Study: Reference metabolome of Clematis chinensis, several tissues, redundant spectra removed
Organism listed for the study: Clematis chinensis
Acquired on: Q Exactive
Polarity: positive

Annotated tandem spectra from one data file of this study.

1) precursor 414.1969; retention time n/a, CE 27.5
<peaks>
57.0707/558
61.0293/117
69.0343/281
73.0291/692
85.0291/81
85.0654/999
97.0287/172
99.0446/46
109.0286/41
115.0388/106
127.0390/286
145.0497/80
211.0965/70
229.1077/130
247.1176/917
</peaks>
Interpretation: Ion C16H32NO11+, likely [M+NH4]+ of C16H28O11; structure open. (p = 1.00).
Assigned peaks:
- 57.0707: C4H9+
- 61.0293: C2H5O2+
- 69.0343: C4H5O+
- 73.0291: C3H5O2+
- 85.0291: C4H5O2+
- 85.0654: C5H9O+
- 97.0287: C5H5O2+
- 99.0446: C5H7O2+
- 109.0286: C6H5O2+
- 115.0388: C5H7O3+
- 127.0390: C6H7O3+
- 145.0497: C6H9O4+
- 211.0965: C11H15O4+
- 247.1176: C11H19O6+

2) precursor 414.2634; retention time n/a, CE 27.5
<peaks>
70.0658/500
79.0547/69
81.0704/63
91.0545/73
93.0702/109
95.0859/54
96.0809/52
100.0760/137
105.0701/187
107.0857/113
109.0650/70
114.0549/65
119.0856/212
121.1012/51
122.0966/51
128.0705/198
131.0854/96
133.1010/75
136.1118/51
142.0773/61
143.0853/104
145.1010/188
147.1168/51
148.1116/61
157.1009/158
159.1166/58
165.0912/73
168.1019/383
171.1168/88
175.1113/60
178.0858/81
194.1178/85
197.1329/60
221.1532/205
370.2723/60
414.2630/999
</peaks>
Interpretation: The ion is C25H36NO4+. (p = 0.98).
Assigned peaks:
- 70.0658: C4H8N+
- 79.0547: C6H7+
- 81.0704: C6H9+
- 91.0545: C7H7+
- 93.0702: C7H9+
- 95.0859: C7H11+
- 96.0809: C6H10N+
- 100.0760: C5H10NO+
- 105.0701: C8H9+
- 107.0857: C8H11+
- 109.0650: C7H9O+
- 114.0549: C5H8NO2+
- 119.0856: C9H11+
- 121.1012: C9H13+
- 122.0966: C8H12N+
- 128.0705: C6H10NO2+
- 131.0854: C10H11+
- 133.1010: C10H13+
- 136.1118: C9H14N+
- 142.0773: C11H10+•
- 143.0853: C11H11+
- 145.1010: C11H13+
- 147.1168: C11H15+
- 148.1116: C10H14N+
- 157.1009: C12H13+
- 159.1166: C12H15+
- 165.0912: C10H13O2+
- 168.1019: C9H14NO2+
- 171.1168: C13H15+
- 175.1113: C12H15O+
- 178.0858: C10H12NO2+
- 194.1178: C11H16NO2+
- 197.1329: C15H17+
- 221.1532: C14H21O2+
- 414.2630: C25H36NO4+ (precursor)

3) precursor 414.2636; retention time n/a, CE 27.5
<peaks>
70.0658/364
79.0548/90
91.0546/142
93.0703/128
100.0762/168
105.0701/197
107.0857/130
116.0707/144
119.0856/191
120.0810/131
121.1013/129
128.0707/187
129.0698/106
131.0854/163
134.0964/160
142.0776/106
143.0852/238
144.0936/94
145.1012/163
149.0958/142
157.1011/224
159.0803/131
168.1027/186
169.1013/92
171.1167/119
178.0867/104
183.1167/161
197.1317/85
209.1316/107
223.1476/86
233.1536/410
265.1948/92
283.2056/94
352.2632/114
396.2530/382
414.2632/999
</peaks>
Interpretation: The ion is C25H36NO4+. Class: Prenol lipids. (p = 0.99).
Assigned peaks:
- 70.0658: C4H8N+
- 79.0548: C6H7+
- 91.0546: C7H7+
- 93.0703: C7H9+
- 100.0762: C5H10NO+
- 105.0701: C8H9+
- 107.0857: C8H11+
- 116.0707: C5H10NO2+
- 119.0856: C9H11+
- 120.0810: C8H10N+
- 121.1013: C9H13+
- 128.0707: C6H10NO2+
- 129.0698: C10H9+
- 131.0854: C10H11+
- 134.0964: C9H12N+
- 142.0776: C11H10+•
- 143.0852: C11H11+
- 144.0936: C11H12+•
- 145.1012: C11H13+
- 149.0958: C10H13O+
- 157.1011: C12H13+
- 159.0803: C11H11O+
- 168.1027: C9H14NO2+
- 169.1013: C13H13+
- 171.1167: C13H15+
- 178.0867: C10H12NO2+
- 183.1167: C14H15+
- 223.1476: C17H19+
- 233.1536: C15H21O2+
- 265.1948: C20H25+
- 283.2056: C20H27O+
- 352.2632: C24H34NO+ loss of CH2O3
- 396.2530: C25H34NO3+ loss of H2O
- 414.2632: C25H36NO4+ (precursor)

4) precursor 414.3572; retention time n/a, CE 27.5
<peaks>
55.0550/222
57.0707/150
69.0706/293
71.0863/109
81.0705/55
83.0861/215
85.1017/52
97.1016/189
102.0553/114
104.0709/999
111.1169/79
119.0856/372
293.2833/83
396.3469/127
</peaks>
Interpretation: The ion is C24H48NO4+. Class: Carboxylic acids and derivatives. (p = 1.00).
Assigned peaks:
- 55.0550: C4H7+
- 57.0707: C4H9+
- 69.0706: C5H9+
- 71.0863: C5H11+
- 81.0705: C6H9+
- 83.0861: C6H11+
- 85.1017: C6H13+
- 97.1016: C7H13+
- 102.0553: C4H8NO2+
- 104.0709: C4H10NO2+
- 111.1169: C8H15+
- 119.0856: C9H11+
- 293.2833: C20H37O+
- 396.3469: C24H46NO3+ loss of H2O

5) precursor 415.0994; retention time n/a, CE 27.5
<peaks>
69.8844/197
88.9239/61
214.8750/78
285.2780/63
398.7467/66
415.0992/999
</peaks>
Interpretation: Not annotated.

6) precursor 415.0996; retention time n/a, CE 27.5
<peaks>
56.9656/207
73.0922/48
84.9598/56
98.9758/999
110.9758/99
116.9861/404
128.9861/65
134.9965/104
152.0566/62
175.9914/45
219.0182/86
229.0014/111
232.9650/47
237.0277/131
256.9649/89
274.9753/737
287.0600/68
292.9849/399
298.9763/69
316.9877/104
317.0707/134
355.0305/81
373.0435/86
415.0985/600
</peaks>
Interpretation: No annotation.

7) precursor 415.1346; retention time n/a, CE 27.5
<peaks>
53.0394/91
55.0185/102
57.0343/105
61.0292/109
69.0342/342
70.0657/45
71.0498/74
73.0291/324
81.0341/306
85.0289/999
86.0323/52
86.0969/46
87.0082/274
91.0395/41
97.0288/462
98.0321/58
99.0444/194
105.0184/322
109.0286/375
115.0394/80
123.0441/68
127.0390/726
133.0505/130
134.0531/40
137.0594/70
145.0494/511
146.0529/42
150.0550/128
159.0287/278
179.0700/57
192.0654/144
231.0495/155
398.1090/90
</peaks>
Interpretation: Ion C17H23N2O10+, likely [M+NH4]+ of C17H19NO10; structure open. (p = 0.98).
Assigned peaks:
- 53.0394: C4H5+
- 55.0185: C3H3O+
- 57.0343: C3H5O+
- 61.0292: C2H5O2+
- 69.0342: C4H5O+
- 70.0657: C4H8N+
- 71.0498: C4H7O+
- 73.0291: C3H5O2+
- 81.0341: C5H5O+
- 85.0289: C4H5O2+
- 86.0969: C5H12N+
- 87.0082: C3H3O3+
- 91.0395: C3H7O3+
- 97.0288: C5H5O2+
- 99.0444: C5H7O2+
- 105.0184: C3H5O4+
- 109.0286: C6H5O2+
- 115.0394: C5H7O3+
- 123.0441: C7H7O2+
- 127.0390: C6H7O3+
- 133.0505: C5H9O4+
- 137.0594: C8H9O2+
- 145.0494: C6H9O4+
- 150.0550: C8H8NO2+
- 159.0287: C6H7O5+
- 179.0700: C10H11O3+
- 192.0654: C10H10NO3+
- 231.0495: C9H11O7+
- 398.1090: C17H20NO10+ loss of NH3

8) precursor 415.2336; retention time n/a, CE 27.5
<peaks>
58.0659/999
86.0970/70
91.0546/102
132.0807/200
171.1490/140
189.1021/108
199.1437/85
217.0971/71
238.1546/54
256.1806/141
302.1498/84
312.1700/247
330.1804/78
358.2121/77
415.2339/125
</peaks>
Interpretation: Neutral formula C22H30N4O4 ([M+H]+); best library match Tentoxin, SMILES CC(C)CC1NC(=O)C(C)N(C)C(=O)CNC(=O)C(=Cc2ccccc2)N(C)C1=O. Stereochemistry is not determined. Compound class: Carboxylic acids and derivatives.
Assigned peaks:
- 58.0659: C3H8N+
- 86.0970: C5H12N+
- 91.0546: C7H7+
- 132.0807: C9H10N+
- 171.1490: C9H19N2O+
- 189.1021: C11H13N2O+
- 199.1437: C10H19N2O2+
- 217.0971: C12H13N2O2+
- 238.1546: C12H20N3O2+
- 256.1806: C16H22N3+
- 302.1498: C16H20N3O3+
- 312.1700: C18H22N3O2+
- 330.1804: C18H24N3O3+ loss of C4H7NO
- 358.2121: C20H28N3O3+ loss of C2H3NO
- 415.2339: C22H31N4O4+ (precursor)

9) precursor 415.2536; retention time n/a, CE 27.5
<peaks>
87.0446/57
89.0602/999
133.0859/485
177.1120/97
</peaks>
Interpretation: C18H38O10, [M+H]+: Nonaethylene glycol or an isomer (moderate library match). OCCOCCOCCOCCOCCOCCOCCOCCOCCO.
Assigned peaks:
- 87.0446: C4H7O2+
- 89.0602: C4H9O2+
- 133.0859: C6H13O3+
- 177.1120: C8H17O4+

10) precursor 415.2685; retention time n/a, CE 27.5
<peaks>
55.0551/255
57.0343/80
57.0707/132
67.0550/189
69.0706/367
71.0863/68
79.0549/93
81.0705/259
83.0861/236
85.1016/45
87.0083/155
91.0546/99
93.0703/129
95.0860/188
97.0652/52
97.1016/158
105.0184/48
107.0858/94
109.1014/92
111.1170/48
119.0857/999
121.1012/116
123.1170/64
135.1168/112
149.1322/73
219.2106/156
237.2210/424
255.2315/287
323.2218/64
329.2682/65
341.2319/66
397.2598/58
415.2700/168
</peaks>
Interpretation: Ion C22H39O7+, likely [M+H]+ of C22H38O7; structure open. (p = 0.75).
Assigned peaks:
- 55.0551: C4H7+
- 57.0343: C3H5O+
- 57.0707: C4H9+
- 67.0550: C5H7+
- 69.0706: C5H9+
- 71.0863: C5H11+
- 79.0549: C6H7+
- 81.0705: C6H9+
- 83.0861: C6H11+
- 85.1016: C6H13+
- 87.0083: C3H3O3+
- 91.0546: C7H7+
- 93.0703: C7H9+
- 95.0860: C7H11+
- 97.0652: C6H9O+
- 97.1016: C7H13+
- 105.0184: C3H5O4+
- 107.0858: C8H11+
- 109.1014: C8H13+
- 111.1170: C8H15+
- 119.0857: C9H11+
- 121.1012: C9H13+
- 123.1170: C9H15+
- 135.1168: C10H15+
- 149.1322: C11H17+
- 219.2106: C16H27+
- 237.2210: C16H29O+
- 255.2315: C16H31O2+
- 323.2218: C19H31O4+ loss of C3H8O3
- 329.2682: C19H37O4+ loss of C3H2O3
- 341.2319: C19H33O5+ loss of C3H6O2
- 397.2598: C22H37O6+ loss of H2O
- 415.2700: C22H39O7+ (precursor)

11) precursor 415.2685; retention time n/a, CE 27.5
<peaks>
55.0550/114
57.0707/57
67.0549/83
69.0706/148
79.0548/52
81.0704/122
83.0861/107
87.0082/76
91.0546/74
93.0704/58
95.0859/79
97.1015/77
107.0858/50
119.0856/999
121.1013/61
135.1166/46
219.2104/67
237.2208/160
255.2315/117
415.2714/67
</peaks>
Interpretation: Ion C22H39O7+, likely [M+H]+ of C22H38O7; structure open. (p = 0.75).
Assigned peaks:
- 55.0550: C4H7+
- 57.0707: C4H9+
- 67.0549: C5H7+
- 69.0706: C5H9+
- 79.0548: C6H7+
- 81.0704: C6H9+
- 83.0861: C6H11+
- 87.0082: C3H3O3+
- 91.0546: C7H7+
- 93.0704: C7H9+
- 95.0859: C7H11+
- 97.1015: C7H13+
- 107.0858: C8H11+
- 119.0856: C9H11+
- 121.1013: C9H13+
- 135.1166: C10H15+
- 219.2104: C16H27+
- 237.2208: C16H29O+
- 255.2315: C16H31O2+
- 415.2714: C22H39O7+ (precursor)

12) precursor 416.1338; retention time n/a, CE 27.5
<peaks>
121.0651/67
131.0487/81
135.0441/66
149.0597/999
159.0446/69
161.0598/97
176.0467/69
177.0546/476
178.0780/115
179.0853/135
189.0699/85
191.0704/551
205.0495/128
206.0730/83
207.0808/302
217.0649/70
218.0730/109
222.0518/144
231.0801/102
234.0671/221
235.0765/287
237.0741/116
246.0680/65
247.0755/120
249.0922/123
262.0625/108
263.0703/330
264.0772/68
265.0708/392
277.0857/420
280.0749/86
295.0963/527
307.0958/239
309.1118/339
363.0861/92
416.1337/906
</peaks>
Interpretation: Level 4: C21H22NO8+.
Assigned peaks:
- 121.0651: C8H9O+
- 131.0487: C9H7O+
- 135.0441: C8H7O2+
- 149.0597: C9H9O2+
- 159.0446: C10H7O2+
- 161.0598: C10H9O2+
- 177.0546: C10H9O3+
- 178.0780: C14H10+•
- 179.0853: C14H11+
- 189.0699: C15H9+
- 191.0704: C11H11O3+
- 205.0495: C11H9O4+
- 207.0808: C15H11O+
- 217.0649: C16H9O+
- 218.0730: C16H10O+•
- 222.0518: C11H10O5+•
- 231.0801: C17H11O+
- 234.0671: C16H10O2+•
- 235.0765: C16H11O2+
- 247.0755: C17H11O2+
- 249.0922: C17H13O2+
- 262.0625: C17H10O3+•
- 263.0703: C17H11O3+
- 265.0708: C13H13O6+
- 277.0857: C18H13O3+
- 295.0963: C18H15O4+
- 307.0958: C19H15O4+
- 309.1118: C19H17O4+
- 363.0861: C21H15O6+ loss of 2 H2O + NH3
- 416.1337: C21H22NO8+ (precursor)

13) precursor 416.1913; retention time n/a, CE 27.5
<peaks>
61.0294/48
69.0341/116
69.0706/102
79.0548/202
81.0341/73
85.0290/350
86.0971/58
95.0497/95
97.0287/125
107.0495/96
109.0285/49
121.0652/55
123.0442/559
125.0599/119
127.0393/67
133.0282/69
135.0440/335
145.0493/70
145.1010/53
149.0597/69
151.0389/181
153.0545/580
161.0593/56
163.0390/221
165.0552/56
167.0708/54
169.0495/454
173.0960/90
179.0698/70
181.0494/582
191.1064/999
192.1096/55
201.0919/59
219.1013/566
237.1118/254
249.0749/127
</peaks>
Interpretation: Ion C19H30NO9+, likely [M+NH4]+ of C19H26O9; structure open. (p = 0.96).
Assigned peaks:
- 61.0294: C2H5O2+
- 69.0341: C4H5O+
- 69.0706: C5H9+
- 79.0548: C6H7+
- 81.0341: C5H5O+
- 85.0290: C4H5O2+
- 95.0497: C6H7O+
- 97.0287: C5H5O2+
- 107.0495: C7H7O+
- 109.0285: C6H5O2+
- 121.0652: C8H9O+
- 123.0442: C7H7O2+
- 125.0599: C7H9O2+
- 127.0393: C6H7O3+
- 133.0282: C8H5O2+
- 135.0440: C8H7O2+
- 145.0493: C6H9O4+
- 145.1010: C11H13+
- 149.0597: C9H9O2+
- 151.0389: C8H7O3+
- 153.0545: C8H9O3+
- 161.0593: C10H9O2+
- 163.0390: C9H7O3+
- 165.0552: C9H9O3+
- 167.0708: C9H11O3+
- 169.0495: C8H9O4+
- 173.0960: C12H13O+
- 179.0698: C10H11O3+
- 181.0494: C9H9O4+
- 191.1064: C12H15O2+
- 201.0919: C13H13O2+
- 219.1013: C13H15O3+
- 237.1118: C13H17O4+

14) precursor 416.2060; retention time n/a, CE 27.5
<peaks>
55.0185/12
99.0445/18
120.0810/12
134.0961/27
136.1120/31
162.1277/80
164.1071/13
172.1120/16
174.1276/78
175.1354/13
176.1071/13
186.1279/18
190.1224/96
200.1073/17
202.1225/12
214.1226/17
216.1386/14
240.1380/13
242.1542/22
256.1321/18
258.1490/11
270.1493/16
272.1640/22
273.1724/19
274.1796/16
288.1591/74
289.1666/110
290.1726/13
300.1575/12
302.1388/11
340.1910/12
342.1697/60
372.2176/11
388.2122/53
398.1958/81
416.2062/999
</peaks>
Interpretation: Ion C23H30NO6+, likely [M+H]+ of C23H29NO6; structure open. Class: Azepanes. (p = 0.97).
Chance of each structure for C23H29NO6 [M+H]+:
- Protostemotinine, COC1=C(C)C(=O)OC12C(=O)C(C)=C1CCCCN3C(C4CC(C)C(=O)O4)CCC132 (0.15)
- none of these (0.85)
Assigned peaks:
- 55.0185: C3H3O+
- 99.0445: C5H7O2+
- 120.0810: C8H10N+
- 134.0961: C9H12N+
- 136.1120: C9H14N+
- 162.1277: C11H16N+
- 164.1071: C10H14NO+
- 172.1120: C12H14N+
- 174.1276: C12H16N+
- 175.1354: C12H17N+•
- 176.1071: C11H14NO+
- 186.1279: C13H16N+
- 190.1224: C12H16NO+
- 200.1073: C13H14NO+
- 202.1225: C13H16NO+
- 214.1226: C14H16NO+
- 216.1386: C14H18NO+
- 240.1380: C16H18NO+
- 242.1542: C16H20NO+
- 258.1490: C16H20NO2+
- 270.1493: C17H20NO2+
- 272.1640: C17H22NO2+
- 273.1724: C17H23NO2+•
- 274.1796: C17H24NO2+
- 288.1591: C17H22NO3+
- 289.1666: C17H23NO3+•
- 300.1575: C15H24O6+•
- 302.1388: C17H20NO4+
- 340.1910: C21H26NO3+ loss of C2H4O3
- 342.1697: C20H24NO4+ loss of C3H6O2
- 372.2176: C22H30NO4+ loss of CO2
- 388.2122: C22H30NO5+ loss of CO
- 398.1958: C23H28NO5+ loss of H2O
- 416.2062: C23H30NO6+ (precursor)

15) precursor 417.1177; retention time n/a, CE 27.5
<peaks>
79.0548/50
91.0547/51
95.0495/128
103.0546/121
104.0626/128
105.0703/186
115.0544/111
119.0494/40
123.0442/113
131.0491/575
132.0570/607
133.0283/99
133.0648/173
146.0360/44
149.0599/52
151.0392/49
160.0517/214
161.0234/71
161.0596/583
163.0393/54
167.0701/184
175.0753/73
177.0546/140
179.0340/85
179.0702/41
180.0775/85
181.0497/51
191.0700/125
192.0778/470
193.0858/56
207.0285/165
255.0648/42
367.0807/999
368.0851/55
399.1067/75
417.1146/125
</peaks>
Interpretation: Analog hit: Cleomiscosin A | COc1cc(C2Oc3c(OC)cc4ccc(=O)oc4c3OC2CO)ccc1O | [M+H]+ | delta +30.0106 | +CH2O. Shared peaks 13, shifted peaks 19. Formula C21H20O9, [M+H]+. The link is tentative.
Assigned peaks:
- 91.0547: C7H7+
- 95.0495: C6H7O+
- 103.0546: C8H7+
- 105.0703: C8H9+
- 115.0544: C9H7+
- 119.0494: C8H7O+
- 123.0442: C7H7O2+
- 131.0491: C9H7O+
- 132.0570: C9H8O+•
- 133.0283: C8H5O2+
- 133.0648: C9H9O+
- 149.0599: C9H9O2+
- 151.0392: C8H7O3+
- 160.0517: C10H8O2+•
- 161.0234: C9H5O3+
- 161.0596: C10H9O2+
- 163.0393: C9H7O3+
- 167.0701: C9H11O3+
- 175.0753: C11H11O2+
- 177.0546: C10H9O3+
- 179.0340: C9H7O4+
- 179.0702: C10H11O3+
- 181.0497: C9H9O4+
- 191.0700: C11H11O3+
- 192.0778: C11H12O3+•
- 193.0858: C11H13O3+
- 207.0285: C10H7O5+
- 367.0807: C20H15O7+ loss of CH6O2
- 399.1067: C21H19O8+ loss of H2O
- 417.1146: C21H21O9+ (precursor)

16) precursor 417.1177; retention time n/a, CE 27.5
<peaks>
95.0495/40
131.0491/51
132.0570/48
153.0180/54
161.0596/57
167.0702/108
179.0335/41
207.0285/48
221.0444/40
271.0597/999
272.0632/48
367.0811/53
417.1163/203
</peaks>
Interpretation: Ion C21H21O9+, likely [M+H]+ of C21H20O9; structure open. (p = 0.97).
Chance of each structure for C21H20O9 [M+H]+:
- CC1OC(Oc2ccc(-c3cc(=O)c4c(O)cc(O)cc4o3)cc2)C(O)C(O)C1O (0.06)
- CC1OC(Oc2cc(O)c3c(=O)cc(-c4ccc(O)cc4)oc3c2)C(O)C(O)C1O (0.06)
- none of these (0.88)
Assigned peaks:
- 95.0495: C6H7O+
- 131.0491: C9H7O+
- 153.0180: C7H5O4+
- 161.0596: C10H9O2+
- 167.0702: C9H11O3+
- 179.0335: C9H7O4+
- 207.0285: C10H7O5+
- 221.0444: C11H9O5+
- 271.0597: C15H11O5+
- 367.0811: C20H15O7+ loss of CH6O2
- 417.1163: C21H21O9+ (precursor)

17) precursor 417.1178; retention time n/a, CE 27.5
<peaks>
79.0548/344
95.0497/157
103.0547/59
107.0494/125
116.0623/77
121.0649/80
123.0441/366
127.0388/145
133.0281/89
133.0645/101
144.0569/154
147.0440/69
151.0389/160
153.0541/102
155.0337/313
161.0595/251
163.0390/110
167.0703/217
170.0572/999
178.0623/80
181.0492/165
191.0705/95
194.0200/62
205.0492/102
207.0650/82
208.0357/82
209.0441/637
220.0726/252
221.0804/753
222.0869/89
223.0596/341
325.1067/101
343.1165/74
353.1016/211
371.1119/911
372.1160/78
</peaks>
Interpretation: The ion is C21H21O9+. (p = 1.00).
Assigned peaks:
- 79.0548: C6H7+
- 95.0497: C6H7O+
- 103.0547: C8H7+
- 107.0494: C7H7O+
- 121.0649: C8H9O+
- 123.0441: C7H7O2+
- 127.0388: C6H7O3+
- 133.0281: C8H5O2+
- 133.0645: C9H9O+
- 144.0569: C10H8O+•
- 147.0440: C9H7O2+
- 151.0389: C8H7O3+
- 153.0541: C8H9O3+
- 155.0337: C7H7O4+
- 161.0595: C10H9O2+
- 163.0390: C9H7O3+
- 167.0703: C9H11O3+
- 170.0572: C8H10O4+•
- 181.0492: C9H9O4+
- 191.0705: C11H11O3+
- 205.0492: C11H9O4+
- 207.0650: C11H11O4+
- 209.0441: C10H9O5+
- 220.0726: C12H12O4+•
- 221.0804: C12H13O4+
- 223.0596: C11H11O5+
- 325.1067: C19H17O5+ loss of C2H4O4
- 343.1165: C19H19O6+ loss of C2H2O3
- 353.1016: C20H17O6+ loss of CH2O2 + H2O
- 371.1119: C20H19O7+ loss of CH2O2

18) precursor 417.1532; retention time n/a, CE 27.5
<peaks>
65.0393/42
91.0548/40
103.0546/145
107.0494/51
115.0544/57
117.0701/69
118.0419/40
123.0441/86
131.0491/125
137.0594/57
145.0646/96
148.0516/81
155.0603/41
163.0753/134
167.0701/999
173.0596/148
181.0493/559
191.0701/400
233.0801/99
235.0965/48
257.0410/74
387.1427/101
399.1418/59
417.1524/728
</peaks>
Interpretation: The ion is C22H25O8+. (p = 1.00).
Assigned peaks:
- 65.0393: C5H5+
- 91.0548: C7H7+
- 103.0546: C8H7+
- 107.0494: C7H7O+
- 115.0544: C9H7+
- 117.0701: C9H9+
- 123.0441: C7H7O2+
- 131.0491: C9H7O+
- 137.0594: C8H9O2+
- 145.0646: C10H9O+
- 163.0753: C10H11O2+
- 167.0701: C9H11O3+
- 173.0596: C11H9O2+
- 181.0493: C9H9O4+
- 191.0701: C11H11O3+
- 233.0801: C13H13O4+
- 235.0965: C13H15O4+
- 387.1427: C21H23O7+ loss of CH2O
- 417.1524: C22H25O8+ (precursor)
